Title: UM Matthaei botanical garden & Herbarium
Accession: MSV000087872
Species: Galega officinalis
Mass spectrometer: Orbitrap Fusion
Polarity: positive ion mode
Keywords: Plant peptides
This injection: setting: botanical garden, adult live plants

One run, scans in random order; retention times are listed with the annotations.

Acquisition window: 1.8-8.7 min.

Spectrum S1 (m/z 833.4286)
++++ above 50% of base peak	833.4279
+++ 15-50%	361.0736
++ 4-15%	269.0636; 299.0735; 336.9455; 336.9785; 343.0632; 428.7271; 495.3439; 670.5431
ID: Likely formula C42H66O15 ([M+Na]+, ion C42H66NaO15+). Observed at 6.40 min.
Candidates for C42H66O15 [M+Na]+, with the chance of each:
  CC1(C)CCC2(C(=O)O)CCC3(C)C(=CCC4C5(C)CCC(OC6OC(C(=O)O)C(O)C(O)C6OC6OC(CO)C(O)C(O)C6O)C(C)(CO)C5CCC43C)C2C1 0.14
  Azukisaponin III, CC1(C(=O)O)CCC2(C)CCC3(C)C(=CCC4C5(C)CCC(OC6OC(C(=O)O)C(O)C(O)C6OC6OC(CO)C(O)C(O)C6O)C(C)(CO)C5CCC43C)C2C1 0.12
  CC1(C)CCC2(C(=O)O)C(O)CC3(C)C(=CCC4C5(C)CCC(OC6OC(C(=O)O)C(O)(C7OC(CO)C(O)C(O)C7O)C(O)C6O)C(C)(C)C5CCC43C)C2C1 0.04
  something else 0.70

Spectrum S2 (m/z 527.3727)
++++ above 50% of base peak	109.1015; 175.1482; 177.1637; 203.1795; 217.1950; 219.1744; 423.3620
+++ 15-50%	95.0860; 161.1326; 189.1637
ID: Fragment formulas: 423.3620 C30H47O+, 203.1795 C15H23+, 109.1015 C8H13+. The ion is C33H51O5+. Observed at 6.68 min.

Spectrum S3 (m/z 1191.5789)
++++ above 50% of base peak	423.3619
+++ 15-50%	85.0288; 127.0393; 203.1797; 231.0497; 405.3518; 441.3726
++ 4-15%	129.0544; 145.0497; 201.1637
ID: The ion is C57H91O26+. Likely class: Prenol lipids. Observed at 6.18 min.

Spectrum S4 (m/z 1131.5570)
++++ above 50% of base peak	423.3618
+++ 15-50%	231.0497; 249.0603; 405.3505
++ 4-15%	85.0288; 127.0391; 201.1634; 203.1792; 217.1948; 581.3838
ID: Peaks explained: 423.3618 C30H47O+, 231.0497 C9H11O7+. The ion is C55H87O24+. Likely class: Prenol lipids. Observed at 6.79 min.

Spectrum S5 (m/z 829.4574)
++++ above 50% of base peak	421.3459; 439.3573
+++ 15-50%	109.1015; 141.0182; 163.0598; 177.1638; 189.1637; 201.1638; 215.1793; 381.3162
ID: Assigned ions: 439.3573 C30H47O2+, 421.3459 C30H45O+. Likely formula C42H68O16 ([M+H]+, ion C42H69O16+). Observed at 6.24 min.

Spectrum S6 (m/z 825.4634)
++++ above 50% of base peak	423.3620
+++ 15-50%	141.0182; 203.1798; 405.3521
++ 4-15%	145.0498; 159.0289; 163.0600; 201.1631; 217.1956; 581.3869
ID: Peaks explained: 423.3620 C30H47O+, 405.3521 C30H45+, 141.0182 C6H5O4+. The ion is C43H69O15+. Observed at 7.63 min.

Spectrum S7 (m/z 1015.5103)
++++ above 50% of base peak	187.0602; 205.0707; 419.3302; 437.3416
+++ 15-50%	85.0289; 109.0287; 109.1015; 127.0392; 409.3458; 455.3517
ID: Peaks explained: 455.3517 C30H47O3+, 437.3416 C30H45O2+, 419.3302 C30H43O+, 205.0707 C8H13O6+, 187.0602 C8H11O5+, 127.0392 C6H7O3+. The ion is C50H79O21+. Observed at 5.84 min.

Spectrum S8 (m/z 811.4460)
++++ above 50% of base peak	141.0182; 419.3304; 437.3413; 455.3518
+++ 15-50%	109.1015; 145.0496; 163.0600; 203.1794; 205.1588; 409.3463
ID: Peaks explained: 455.3518 C30H47O3+, 437.3413 C30H45O2+, 203.1794 C15H23+, 141.0182 C6H5O4+. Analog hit: (3beta,5xi,9xi)-3-{[2-O-(beta-D-Glucopyranosyl)-beta-D-glucopyranosyl]oxy}-23-hydroxyolean-12-en-28-oic acid | CC1(C)CCC2(C(=O)O)CCC3(C)C(=CCC4C5(C)CCC(OC6OC(CO)C(O)C(O)C6OC6OC(CO)C(O)C(O)C6O)C(C)(CO)C5CCC43C)C2C1 | [M+H]+ | delta +13.9793 | +O -H2. That gives C42H66O15 ([M+H]+). The link is tentative. Observed at 6.74 min.

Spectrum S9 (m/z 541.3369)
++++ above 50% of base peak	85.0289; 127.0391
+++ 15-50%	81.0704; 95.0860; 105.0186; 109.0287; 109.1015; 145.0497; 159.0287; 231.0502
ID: Main product ions: 145.0497 C6H9O4+, 127.0391 C6H7O3+, 109.0287 C6H5O2+, 105.0186 C3H5O4+, 95.0860 C7H11+, 85.0289 C4H5O2+. The ion is C29H49O9+. Observed at 5.89 min.

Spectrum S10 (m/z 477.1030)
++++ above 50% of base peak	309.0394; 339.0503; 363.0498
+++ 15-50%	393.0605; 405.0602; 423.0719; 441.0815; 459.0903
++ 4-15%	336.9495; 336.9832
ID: Main product ions: 441.0815 C22H17O10+, 423.0719 C22H15O9+, 393.0605 C21H13O8+, 363.0498 C20H11O7+, 339.0503 C18H11O7+, 309.0394 C17H9O6+. Likely formula C22H20O12 ([M+H]+, ion C22H21O12+). Likely class: Anthracenes. Observed at 8.53 min.
Candidates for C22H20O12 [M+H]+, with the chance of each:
  Cc1c(C(=O)O)c(O)cc2c1C(=O)c1c(cc(O)c(C3OC(CO)C(O)C(O)C3O)c1O)C2=O 0.30
  something else 0.70

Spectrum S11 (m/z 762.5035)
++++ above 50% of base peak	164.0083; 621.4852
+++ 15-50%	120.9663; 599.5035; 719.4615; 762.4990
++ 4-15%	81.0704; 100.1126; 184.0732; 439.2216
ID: Assigned ions: 719.4615 C39H69NaO8P+, 439.2216 C21H37NaO6P+, 164.0083 C2H8NNaO4P+. The ion is C41H74NNaO8P+. Likely class: Glycerophospholipids. Observed at 8.34 min.

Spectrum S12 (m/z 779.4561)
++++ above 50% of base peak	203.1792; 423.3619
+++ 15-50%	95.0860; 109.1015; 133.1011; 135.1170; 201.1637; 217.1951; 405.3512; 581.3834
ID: Assigned ions: 581.3834 C36H53O6+, 423.3619 C30H47O+, 203.1792 C15H23+. The ion is C42H67O13+. Likely class: Prenol lipids. Observed at 6.05 min.

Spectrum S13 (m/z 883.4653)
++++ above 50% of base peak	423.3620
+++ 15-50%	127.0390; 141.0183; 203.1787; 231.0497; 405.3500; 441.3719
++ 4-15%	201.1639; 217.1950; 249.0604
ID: Main product ions: 441.3719 C30H49O2+, 423.3620 C30H47O+, 141.0183 C6H5O4+, 127.0390 C6H7O3+. Likely formula C45H70O17 ([M+H]+, ion C45H71O17+). Observed at 6.21 min.

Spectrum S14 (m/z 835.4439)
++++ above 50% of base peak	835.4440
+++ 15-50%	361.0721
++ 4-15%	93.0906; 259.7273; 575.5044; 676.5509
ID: The ion is C42H68NaO15+. Observed at 6.48 min.

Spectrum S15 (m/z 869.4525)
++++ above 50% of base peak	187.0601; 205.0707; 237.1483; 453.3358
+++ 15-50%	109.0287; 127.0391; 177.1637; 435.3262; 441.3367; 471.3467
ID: Main product ions: 453.3358 C30H45O3+, 237.1483 C14H21O3+, 205.0707 C8H13O6+, 187.0601 C8H11O5+. Likely formula C44H68O17 ([M+H]+, ion C44H69O17+). Observed at 6.61 min.

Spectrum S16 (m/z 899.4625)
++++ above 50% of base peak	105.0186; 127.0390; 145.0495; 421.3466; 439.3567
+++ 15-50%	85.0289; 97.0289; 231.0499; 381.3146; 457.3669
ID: Fragments: 439.3567 C30H47O2+, 127.0390 C6H7O3+, 105.0186 C3H5O4+. The ion is C45H71O18+. Observed at 6.01 min.

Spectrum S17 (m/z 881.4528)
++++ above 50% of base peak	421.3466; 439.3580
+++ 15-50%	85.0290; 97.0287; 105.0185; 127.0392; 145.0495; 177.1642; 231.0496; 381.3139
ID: Main product ions: 439.3580 C30H47O2+, 421.3466 C30H45O+, 231.0496 C9H11O7+, 145.0495 C6H9O4+, 127.0392 C6H7O3+, 105.0185 C3H5O4+. Likely formula C45H68O17 ([M+H]+, ion C45H69O17+). Observed at 6.02 min.

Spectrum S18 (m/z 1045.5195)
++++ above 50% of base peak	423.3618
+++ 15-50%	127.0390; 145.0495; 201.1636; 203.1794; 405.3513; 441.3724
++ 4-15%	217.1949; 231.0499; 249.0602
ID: Fragments: 423.3618 C30H47O+, 405.3513 C30H45+, 145.0495 C6H9O4+. Likely formula C51H80O22 ([M+H]+, ion C51H81O22+). Observed at 6.21 min.

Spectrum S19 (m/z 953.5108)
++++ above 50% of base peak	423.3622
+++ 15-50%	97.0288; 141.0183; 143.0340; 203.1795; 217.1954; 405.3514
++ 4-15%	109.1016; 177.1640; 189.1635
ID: Peaks explained: 423.3622 C30H47O+, 405.3514 C30H45+, 143.0340 C6H7O4+. The ion is C49H77O18+. Observed at 7.40 min.

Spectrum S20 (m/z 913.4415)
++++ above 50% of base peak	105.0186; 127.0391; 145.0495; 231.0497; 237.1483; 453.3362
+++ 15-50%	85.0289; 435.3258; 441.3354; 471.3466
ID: Assigned ions: 453.3362 C30H45O3+, 237.1483 C14H21O3+, 231.0497 C9H11O7+, 145.0495 C6H9O4+, 127.0391 C6H7O3+, 105.0186 C3H5O4+. The ion is C45H69O19+. Observed at 6.32 min.

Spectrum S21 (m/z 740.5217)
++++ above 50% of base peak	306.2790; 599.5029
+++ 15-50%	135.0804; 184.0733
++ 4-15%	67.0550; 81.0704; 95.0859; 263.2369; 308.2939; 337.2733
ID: Fragments: 599.5029 C39H67O4+, 306.2790 C20H36NO+. The ion is C41H75NO8P+. Likely class: Glycerophospholipids. Observed at 7.62 min.

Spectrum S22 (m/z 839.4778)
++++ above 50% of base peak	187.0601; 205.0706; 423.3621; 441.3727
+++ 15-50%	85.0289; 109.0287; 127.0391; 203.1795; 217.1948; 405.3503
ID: Fragments: 441.3727 C30H49O2+, 423.3621 C30H47O+, 205.0706 C8H13O6+, 203.1795 C15H23+, 187.0601 C8H11O5+, 127.0391 C6H7O3+. Likely formula C44H70O15 ([M+H]+, ion C44H71O15+). Observed at 7.18 min.

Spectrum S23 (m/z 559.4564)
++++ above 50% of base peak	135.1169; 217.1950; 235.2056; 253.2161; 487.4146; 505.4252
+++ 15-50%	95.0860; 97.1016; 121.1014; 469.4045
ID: Likely formula C32H62O7 ([M+H]+, ion C32H63O7+). Observed at 8.06 min.
Candidates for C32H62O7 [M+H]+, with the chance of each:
  O=C(O)CCCCCCCCC(O)CCCCCCOC(=O)CCCCCCCCC(O)CCCCCCO 0.17
  O=C(O)CCCCCCCCC(CCCCCCO)OC(=O)CCCCCCCCC(O)CCCCCCO 0.06
  something else 0.77
